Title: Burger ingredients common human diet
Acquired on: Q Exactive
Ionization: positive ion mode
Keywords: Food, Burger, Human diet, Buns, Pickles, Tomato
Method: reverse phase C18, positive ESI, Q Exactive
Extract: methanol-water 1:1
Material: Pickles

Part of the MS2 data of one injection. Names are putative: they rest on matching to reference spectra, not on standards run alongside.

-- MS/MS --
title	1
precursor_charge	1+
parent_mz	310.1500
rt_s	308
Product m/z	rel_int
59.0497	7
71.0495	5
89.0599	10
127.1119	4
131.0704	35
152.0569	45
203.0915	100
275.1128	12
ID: Ion C12H24NO8+, likely [M+NH4]+ of C12H20O8; structure open. Estimated probability 0.97.
Fragment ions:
- 59.0497 C3H7O+
- 71.0495 C4H7O+
- 89.0599 C4H9O2+
- 127.1119 C8H15O+
- 131.0704 C6H11O3+
- 203.0915 C9H15O5+
- 275.1128 C12H19O7+ loss of H2O + NH3

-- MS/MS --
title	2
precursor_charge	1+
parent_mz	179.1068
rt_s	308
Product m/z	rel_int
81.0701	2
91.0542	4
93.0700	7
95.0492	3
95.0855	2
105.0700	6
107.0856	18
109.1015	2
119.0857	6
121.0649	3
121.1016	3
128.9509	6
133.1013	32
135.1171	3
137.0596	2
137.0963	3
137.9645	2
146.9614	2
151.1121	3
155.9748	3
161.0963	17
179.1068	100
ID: Ion formula C11H15O2+; adduct and structure open. May be an in-source fragment. Estimated probability 1.00.
Fragment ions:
- 81.0701 C6H9+ loss of C5H6O2
- 91.0542 C7H7+ loss of C4H8O2
- 93.0700 C7H9+ loss of C4H6O2
- 95.0492 C6H7O+ loss of C5H8O
- 95.0855 C7H11+ loss of C4H4O2
- 105.0700 C8H9+ loss of C3H6O2
- 107.0856 C8H11+ loss of C3H4O2
- 109.1015 C8H13+ loss of C3H2O2
- 119.0857 C9H11+ loss of C2H4O2
- 121.0649 C8H9O+ loss of C3H6O
- 137.0596 C8H9O2+ loss of C3H6
- 137.0963 C9H13O+ loss of C2H2O
- 151.1121 C10H15O+ loss of CO
- 161.0963 C11H13O+ loss of H2O
- 179.1068 precursor

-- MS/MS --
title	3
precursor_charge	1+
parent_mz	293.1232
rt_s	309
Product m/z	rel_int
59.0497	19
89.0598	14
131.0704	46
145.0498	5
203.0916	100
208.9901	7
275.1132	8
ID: Ion C12H21O8+, likely [M+H]+ of C12H20O8; structure open. Estimated probability 0.97.
Fragment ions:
- 59.0497 C3H7O+
- 89.0598 C4H9O2+
- 131.0704 C6H11O3+
- 145.0498 C6H9O4+
- 203.0916 C9H15O5+ loss of C3H6O3
- 275.1132 C12H19O7+ loss of H2O

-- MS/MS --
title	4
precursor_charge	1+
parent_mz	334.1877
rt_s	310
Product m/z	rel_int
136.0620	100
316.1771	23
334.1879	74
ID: Ion C16H24N5O3+, likely [M+H]+ of C16H23N5O3; structure open. Estimated probability 0.95.
Structure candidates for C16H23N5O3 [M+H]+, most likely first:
- O=C(O)CCCCCCCCCC(=O)Nc1ncnc2nc[nH]c12 (in silico): 0.22
- not listed: 0.78
Fragment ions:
- 136.0620 C5H6N5+
- 316.1771 C16H22N5O2+ loss of H2O
- 334.1879 precursor

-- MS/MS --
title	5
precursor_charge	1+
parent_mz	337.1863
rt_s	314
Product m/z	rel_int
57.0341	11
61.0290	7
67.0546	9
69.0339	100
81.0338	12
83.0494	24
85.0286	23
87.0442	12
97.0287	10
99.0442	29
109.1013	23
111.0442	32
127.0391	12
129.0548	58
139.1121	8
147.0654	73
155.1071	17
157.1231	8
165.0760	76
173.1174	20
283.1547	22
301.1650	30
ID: Tentative composition C15H29O8+. Estimated probability 0.58.
Fragment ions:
- 57.0341 C3H5O+
- 61.0290 C2H5O2+
- 67.0546 C5H7+
- 69.0339 C4H5O+
- 81.0338 C5H5O+
- 83.0494 C5H7O+
- 85.0286 C4H5O2+
- 87.0442 C4H7O2+
- 97.0287 C5H5O2+
- 99.0442 C5H7O2+
- 109.1013 C8H13+
- 111.0442 C6H7O2+
- 127.0391 C6H7O3+
- 129.0548 C6H9O3+
- 139.1121 C9H15O+
- 147.0654 C6H11O4+
- 155.1071 C9H15O2+
- 157.1231 C9H17O2+
- 165.0760 C6H13O5+
- 173.1174 C9H17O3+
- 283.1547 C15H23O5+ loss of 3 H2O
- 301.1650 C15H25O6+ loss of 2 H2O

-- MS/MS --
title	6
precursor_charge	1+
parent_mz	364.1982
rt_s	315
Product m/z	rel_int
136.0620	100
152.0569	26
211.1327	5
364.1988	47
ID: Ion C17H26N5O4+, likely [M+H]+ of C17H25N5O4; structure open. Estimated probability 0.70.
Fragment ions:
- 136.0620 C5H6N5+
- 152.0569 C5H6N5O+
- 211.1327 C12H19O3+
- 364.1988 precursor

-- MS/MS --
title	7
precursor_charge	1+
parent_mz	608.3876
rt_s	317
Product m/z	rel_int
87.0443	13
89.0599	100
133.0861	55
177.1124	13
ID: Tentative: HO-PEG13-OH (C26H54O14, [M+NH4]+), C(COCCOCCOCCOCCOCCOCCOCCOCCO)OCCOCCOCCOCCO, or a close isomer.
Fragment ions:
- 87.0443 C4H7O2+
- 89.0599 C4H9O2+
- 177.1124 C8H17O4+

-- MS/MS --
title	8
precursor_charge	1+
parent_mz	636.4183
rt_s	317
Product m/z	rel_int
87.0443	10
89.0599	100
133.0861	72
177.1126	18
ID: Ion C28H62NO14+, likely [M+NH4]+ of C28H58O14; structure open. Estimated probability 0.93.
Structure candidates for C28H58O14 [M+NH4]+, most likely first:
- CCOCCOCCOCCOCCOCCOCCOCCOCCOCCOCCOCCOCCOCCO: 0.19
- OCCOCCOCCOCCOCCOCCOCCCCOCCOCCOCCOCCOCCOCCO (in silico): 0.13
- not listed: 0.68
Fragment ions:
- 87.0443 C4H7O2+
- 89.0599 C4H9O2+
- 177.1126 C8H17O4+

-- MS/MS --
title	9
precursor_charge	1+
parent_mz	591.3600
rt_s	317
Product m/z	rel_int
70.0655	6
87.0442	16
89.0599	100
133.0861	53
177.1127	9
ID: C26H54O14, [M+H]+: HO-PEG13-OH or an isomer (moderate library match). OCCOCCOCCOCCOCCOCCOCCOCCOCCOCCOCCOCCOCCO.
Fragment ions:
- 87.0442 C4H7O2+
- 89.0599 C4H9O2+
- 177.1127 C8H17O4+

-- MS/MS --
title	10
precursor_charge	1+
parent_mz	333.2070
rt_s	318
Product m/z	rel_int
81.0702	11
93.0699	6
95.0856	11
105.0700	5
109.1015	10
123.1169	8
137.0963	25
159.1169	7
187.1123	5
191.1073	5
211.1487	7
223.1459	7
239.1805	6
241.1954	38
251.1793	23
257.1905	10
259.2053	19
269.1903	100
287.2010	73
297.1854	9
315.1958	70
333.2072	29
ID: Ion C20H29O4+, likely [M+H]+ of C20H28O4; structure open. Estimated probability 0.71.
Fragment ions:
- 81.0702 C6H9+
- 93.0699 C7H9+
- 95.0856 C7H11+
- 105.0700 C8H9+
- 109.1015 C8H13+
- 123.1169 C9H15+
- 137.0963 C9H13O+
- 159.1169 C12H15+
- 187.1123 C13H15O+
- 191.1073 C12H15O2+
- 211.1487 C16H19+
- 239.1805 C18H23+ loss of C2H6O4
- 241.1954 C18H25+ loss of C2H4O4
- 251.1793 C19H23+ loss of CH6O4
- 257.1905 C18H25O+ loss of C2H4O3
- 259.2053 C18H27O+ loss of C2H2O3
- 269.1903 C19H25O+ loss of CH2O2 + H2O
- 287.2010 C19H27O2+ loss of CH2O2
- 297.1854 C20H25O2+ loss of 2 H2O
- 315.1958 C20H27O3+ loss of H2O
- 333.2072 precursor

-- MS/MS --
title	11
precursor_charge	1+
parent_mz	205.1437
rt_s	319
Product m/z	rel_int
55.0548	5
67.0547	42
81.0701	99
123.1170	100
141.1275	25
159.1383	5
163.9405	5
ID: Ion C10H21O4+, likely [M+H]+ of C10H20O4; structure open. Estimated probability 0.98.
Structure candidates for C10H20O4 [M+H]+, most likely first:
- 2,10-dihydroxydecanoic acid, O=C(O)C(O)CCCCCCCCO: 0.15
- not listed: 0.85
Fragment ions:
- 55.0548 C4H7+
- 67.0547 C5H7+
- 81.0701 C6H9+
- 123.1170 C9H15+ loss of CH6O4
- 141.1275 C9H17O+ loss of CH2O2 + H2O
- 159.1383 C9H19O2+ loss of CH2O2

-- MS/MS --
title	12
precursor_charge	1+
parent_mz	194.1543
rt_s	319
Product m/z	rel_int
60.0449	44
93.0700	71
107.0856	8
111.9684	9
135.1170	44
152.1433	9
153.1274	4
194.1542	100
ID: Ion formula C12H20NO+; adduct and structure open. Estimated probability 0.99.
Fragment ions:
- 60.0449 C2H6NO+
- 93.0700 C7H9+
- 107.0856 C8H11+ loss of C4H9NO
- 152.1433 C10H18N+ loss of C2H2O
- 153.1274 C10H17O+ loss of C2H3N
- 194.1542 precursor

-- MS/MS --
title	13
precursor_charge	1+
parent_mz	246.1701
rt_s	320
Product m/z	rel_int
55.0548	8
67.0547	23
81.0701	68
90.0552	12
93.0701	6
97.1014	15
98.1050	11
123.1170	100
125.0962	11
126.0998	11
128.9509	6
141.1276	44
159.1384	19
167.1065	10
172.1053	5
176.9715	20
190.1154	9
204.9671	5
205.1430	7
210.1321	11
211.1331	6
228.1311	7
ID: Ion formula C12H24NO4+; adduct and structure open. Estimated probability 0.97.
Fragment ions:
- 55.0548 C4H7+
- 67.0547 C5H7+
- 81.0701 C6H9+
- 93.0701 C7H9+
- 97.1014 C7H13+
- 123.1170 C9H15+
- 125.0962 C8H13O+
- 141.1276 C9H17O+
- 159.1384 C9H19O2+ loss of C3H5NO2
- 167.1065 C10H15O2+ loss of C2H9NO2
- 205.1430 C10H21O4+ loss of C2H3N
- 211.1331 C12H19O3+ loss of H2O + NH3

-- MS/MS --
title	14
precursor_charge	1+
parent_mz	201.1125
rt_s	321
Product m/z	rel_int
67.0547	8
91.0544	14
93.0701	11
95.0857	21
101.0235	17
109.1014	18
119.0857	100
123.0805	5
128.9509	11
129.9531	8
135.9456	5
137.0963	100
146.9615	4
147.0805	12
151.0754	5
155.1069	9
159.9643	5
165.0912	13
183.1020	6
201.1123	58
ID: Ion C10H17O4+, likely [M+H]+ of C10H16O4; structure open. Estimated probability 0.83.
Fragment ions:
- 67.0547 C5H7+
- 91.0544 C7H7+
- 93.0701 C7H9+
- 95.0857 C7H11+
- 101.0235 C4H5O3+
- 109.1014 C8H13+ loss of C2H4O4
- 119.0857 C9H11+ loss of CH6O4
- 123.0805 C8H11O+ loss of C2H6O3
- 137.0963 C9H13O+ loss of CH2O2 + H2O
- 147.0805 C10H11O+ loss of 3 H2O
- 151.0754 C9H11O2+ loss of CH6O2
- 155.1069 C9H15O2+ loss of CH2O2
- 165.0912 C10H13O2+ loss of 2 H2O
- 183.1020 C10H15O3+ loss of H2O
- 201.1123 precursor

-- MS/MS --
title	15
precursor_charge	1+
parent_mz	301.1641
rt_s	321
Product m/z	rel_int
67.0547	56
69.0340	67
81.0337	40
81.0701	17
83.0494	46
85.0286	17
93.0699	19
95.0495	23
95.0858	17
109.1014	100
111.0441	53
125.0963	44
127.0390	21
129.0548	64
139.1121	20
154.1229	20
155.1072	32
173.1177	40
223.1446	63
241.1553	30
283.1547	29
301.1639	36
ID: Ion formula C15H25O6+; adduct and structure open. Estimated probability 0.97.
Fragment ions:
- 67.0547 C5H7+
- 69.0340 C4H5O+
- 81.0337 C5H5O+
- 81.0701 C6H9+
- 83.0494 C5H7O+
- 85.0286 C4H5O2+
- 93.0699 C7H9+
- 95.0495 C6H7O+
- 95.0858 C7H11+
- 109.1014 C8H13+
- 111.0441 C6H7O2+
- 125.0963 C8H13O+
- 127.0390 C6H7O3+
- 129.0548 C6H9O3+
- 139.1121 C9H15O+
- 155.1072 C9H15O2+
- 173.1177 C9H17O3+
- 283.1547 C15H23O5+ loss of H2O
- 301.1639 precursor

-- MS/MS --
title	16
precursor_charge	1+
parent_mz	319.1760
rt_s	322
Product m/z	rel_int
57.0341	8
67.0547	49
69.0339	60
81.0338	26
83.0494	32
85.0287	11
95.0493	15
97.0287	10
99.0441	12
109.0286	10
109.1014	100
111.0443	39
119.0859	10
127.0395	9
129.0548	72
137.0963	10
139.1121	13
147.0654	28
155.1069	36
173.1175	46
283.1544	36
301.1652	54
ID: Ion formula C15H27O7+; adduct and structure open. Estimated probability 0.99.
Fragment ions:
- 57.0341 C3H5O+
- 67.0547 C5H7+
- 69.0339 C4H5O+
- 81.0338 C5H5O+
- 83.0494 C5H7O+
- 85.0287 C4H5O2+
- 95.0493 C6H7O+
- 97.0287 C5H5O2+
- 99.0441 C5H7O2+
- 109.0286 C6H5O2+
- 109.1014 C8H13+
- 111.0443 C6H7O2+
- 119.0859 C9H11+
- 127.0395 C6H7O3+
- 129.0548 C6H9O3+
- 137.0963 C9H13O+
- 139.1121 C9H15O+
- 147.0654 C6H11O4+
- 155.1069 C9H15O2+
- 173.1175 C9H17O3+
- 283.1544 C15H23O5+ loss of 2 H2O
- 301.1652 C15H25O6+ loss of H2O

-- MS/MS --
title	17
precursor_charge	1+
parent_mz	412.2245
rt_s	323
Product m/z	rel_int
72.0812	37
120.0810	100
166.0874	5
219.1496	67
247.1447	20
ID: Ion C23H30N3O4+, likely [M+H]+ of C23H29N3O4; structure open. Estimated probability 1.00.
Structure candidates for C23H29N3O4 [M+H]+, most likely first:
- Val-Phe-Phe, CC(C)C(N)C(=O)NC(Cc1ccccc1)C(=O)NC(Cc1ccccc1)C(=O)O: 0.30
- Phe-Val-Phe, CC(C)C(NC(=O)C(N)Cc1ccccc1)C(=O)NC(Cc1ccccc1)C(=O)O: 0.04
- not listed: 0.66
Fragment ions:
- 72.0812 C4H10N+
- 120.0810 C8H10N+
- 166.0874 C9H12NO2+
- 219.1496 C13H19N2O+
- 247.1447 C14H19N2O2+

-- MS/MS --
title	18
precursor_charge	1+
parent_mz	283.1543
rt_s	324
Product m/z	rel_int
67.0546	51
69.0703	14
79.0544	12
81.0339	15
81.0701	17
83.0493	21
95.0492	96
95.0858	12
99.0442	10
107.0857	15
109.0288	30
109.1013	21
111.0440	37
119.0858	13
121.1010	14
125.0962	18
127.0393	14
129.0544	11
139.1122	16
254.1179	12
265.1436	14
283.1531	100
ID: Ion formula C15H23O5+; adduct and structure open. Estimated probability 0.98. Co-elutes with 15, which gives this ion as a fragment: possibly formed in the source.
Fragment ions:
- 67.0546 C5H7+
- 69.0703 C5H9+
- 79.0544 C6H7+
- 81.0339 C5H5O+
- 81.0701 C6H9+
- 83.0493 C5H7O+
- 95.0492 C6H7O+
- 95.0858 C7H11+
- 99.0442 C5H7O2+
- 107.0857 C8H11+
- 109.0288 C6H5O2+
- 109.1013 C8H13+
- 111.0440 C6H7O2+
- 119.0858 C9H11+
- 125.0962 C8H13O+
- 127.0393 C6H7O3+
- 129.0544 C6H9O3+
- 139.1122 C9H15O+
- 265.1436 C15H21O4+ loss of H2O
- 283.1531 precursor

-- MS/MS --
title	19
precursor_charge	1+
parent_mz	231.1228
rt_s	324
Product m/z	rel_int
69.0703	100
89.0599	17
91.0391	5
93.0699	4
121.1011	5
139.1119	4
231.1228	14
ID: Ion formula C11H19O5+; adduct and structure open. Estimated probability 0.99.
Fragment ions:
- 69.0703 C5H9+
- 89.0599 C4H9O2+
- 91.0391 C3H7O3+
- 93.0699 C7H9+
- 139.1119 C9H15O+ loss of C2H4O4
- 231.1228 precursor

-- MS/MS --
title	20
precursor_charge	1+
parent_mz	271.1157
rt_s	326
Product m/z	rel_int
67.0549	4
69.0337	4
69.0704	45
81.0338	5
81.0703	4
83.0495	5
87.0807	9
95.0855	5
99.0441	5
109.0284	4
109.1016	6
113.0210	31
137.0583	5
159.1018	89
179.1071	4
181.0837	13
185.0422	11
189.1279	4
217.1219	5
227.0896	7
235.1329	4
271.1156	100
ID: Ion C11H20NaO6+, likely [M+Na]+ of C11H20O6; structure open. Estimated probability 0.94.
Structure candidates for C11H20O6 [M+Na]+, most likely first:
- CC(O)C(=O)OCC(C)(C)COC(=O)C(C)O (in silico): 0.16
- 5-(2-hydroxypropanoyloxy)pentyl 2-hydroxypropanoate, CC(O)C(=O)OCCCCCOC(=O)C(C)O: 0.09
- not listed: 0.75
Fragment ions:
- 67.0549 C5H7+
- 69.0337 C4H5O+
- 69.0704 C5H9+
- 81.0338 C5H5O+
- 81.0703 C6H9+
- 83.0495 C5H7O+
- 87.0807 C5H11O+
- 95.0855 C7H11+
- 99.0441 C5H7O2+
- 109.0284 C6H5O2+
- 109.1016 C8H13+
- 113.0210 C3H6NaO3+
- 137.0583 C6H10NaO2+
- 159.1018 C8H15O3+
- 179.1071 C11H15O2+ loss of H5NaO4
- 181.0837 C8H14NaO3+ loss of C3H6O3
- 185.0422 C6H10NaO5+ loss of C5H10O
- 227.0896 C9H16NaO5+ loss of C2H4O
- 271.1156 precursor

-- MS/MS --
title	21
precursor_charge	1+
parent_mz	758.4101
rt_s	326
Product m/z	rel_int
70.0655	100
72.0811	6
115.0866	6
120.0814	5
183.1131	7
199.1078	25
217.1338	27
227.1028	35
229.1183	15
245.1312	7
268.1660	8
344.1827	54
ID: Ion formula C37H56N7O10+; adduct and structure open. Class: Carboxylic acids and derivatives. Estimated probability 0.99.
Fragment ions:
- 70.0655 C4H8N+
- 72.0811 C4H10N+
- 115.0866 C5H11N2O+
- 120.0814 C8H10N+
- 183.1131 C9H15N2O2+
- 199.1078 C9H15N2O3+
- 217.1338 C13H17N2O+
- 227.1028 C10H15N2O4+
- 229.1183 C10H17N2O4+
- 268.1660 C13H22N3O3+

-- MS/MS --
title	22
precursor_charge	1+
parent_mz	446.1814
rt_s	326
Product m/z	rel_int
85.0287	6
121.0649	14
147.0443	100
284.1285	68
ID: Ion formula C23H28NO8+; adduct and structure open. Class: Organooxygen compounds. Estimated probability 1.00.
Fragment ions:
- 85.0287 C4H5O2+
- 121.0649 C8H9O+
- 147.0443 C9H7O2+
- 284.1285 C17H18NO3+

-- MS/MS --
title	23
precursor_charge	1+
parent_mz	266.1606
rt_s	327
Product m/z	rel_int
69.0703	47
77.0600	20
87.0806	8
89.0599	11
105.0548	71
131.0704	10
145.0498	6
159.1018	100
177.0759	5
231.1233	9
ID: Ion C11H24NO6+, likely [M+NH4]+ of C11H20O6; structure open. Estimated probability 0.99.
Fragment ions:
- 69.0703 C5H9+
- 77.0600 C3H9O2+
- 87.0806 C5H11O+
- 89.0599 C4H9O2+
- 105.0548 C4H9O3+
- 131.0704 C6H11O3+
- 145.0498 C6H9O4+
- 159.1018 C8H15O3+
- 177.0759 C7H13O5+ loss of C4H11NO
- 231.1233 C11H19O5+ loss of H2O + NH3

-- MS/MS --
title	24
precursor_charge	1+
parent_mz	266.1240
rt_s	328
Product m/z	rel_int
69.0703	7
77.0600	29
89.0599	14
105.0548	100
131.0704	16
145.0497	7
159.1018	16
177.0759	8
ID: Ion formula C10H20NO7+; adduct and structure open. Class: Carboxylic acids and derivatives. Estimated probability 0.97.
Fragment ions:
- 69.0703 C5H9+
- 77.0600 C3H9O2+
- 89.0599 C4H9O2+
- 105.0548 C4H9O3+
- 131.0704 C6H11O3+
- 145.0497 C6H9O4+
- 159.1018 C8H15O3+
- 177.0759 C7H13O5+ loss of C3H7NO2

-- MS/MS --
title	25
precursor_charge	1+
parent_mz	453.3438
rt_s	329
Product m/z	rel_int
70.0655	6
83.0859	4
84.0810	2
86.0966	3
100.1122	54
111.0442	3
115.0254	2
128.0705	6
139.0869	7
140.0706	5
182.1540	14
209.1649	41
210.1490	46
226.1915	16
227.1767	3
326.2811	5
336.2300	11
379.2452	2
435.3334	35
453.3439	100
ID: Ion formula C24H45N4O4+; adduct and structure open. Class: Lactams. Estimated probability 1.00.
Fragment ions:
- 70.0655 C4H8N+
- 83.0859 C6H11+
- 84.0810 C5H10N+
- 86.0966 C5H12N+
- 100.1122 C6H14N+
- 111.0442 C6H7O2+
- 128.0705 C6H10NO2+
- 139.0869 C7H11N2O+
- 140.0706 C7H10NO2+
- 182.1540 C11H20NO+
- 209.1649 C12H21N2O+
- 210.1490 C12H20NO2+
- 226.1915 C12H24N3O+
- 227.1767 C12H23N2O2+
- 326.2811 C18H36N3O2+
- 435.3334 C24H43N4O3+ loss of H2O
- 453.3439 precursor
